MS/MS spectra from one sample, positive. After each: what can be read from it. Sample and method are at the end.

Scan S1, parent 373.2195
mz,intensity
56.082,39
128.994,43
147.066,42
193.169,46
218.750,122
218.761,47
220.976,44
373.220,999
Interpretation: No confident match or formula. Retention time: 1702 s.

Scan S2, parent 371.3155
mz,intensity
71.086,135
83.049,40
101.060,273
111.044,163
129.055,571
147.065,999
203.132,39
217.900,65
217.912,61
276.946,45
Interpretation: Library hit: Di(2-ethylhexyl) adipate; C22H42O4; [M+H]+; C(=O)(CCCCC(=O)OCC(CC)CCCC)OCC(CC)CCCC. Retention time: 1705 s.

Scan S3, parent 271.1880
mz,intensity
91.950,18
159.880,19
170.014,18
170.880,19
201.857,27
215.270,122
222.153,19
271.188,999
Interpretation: Not annotated. Retention time: 1706 s.

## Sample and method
Source given for the study: environmental samples
Preparation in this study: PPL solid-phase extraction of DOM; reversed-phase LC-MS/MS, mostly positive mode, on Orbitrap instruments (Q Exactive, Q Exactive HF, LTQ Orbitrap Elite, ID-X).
Method: laboratory 24
Extract: PPL solid-phase extraction
Material: algae extract 5% in marine DOM
Study: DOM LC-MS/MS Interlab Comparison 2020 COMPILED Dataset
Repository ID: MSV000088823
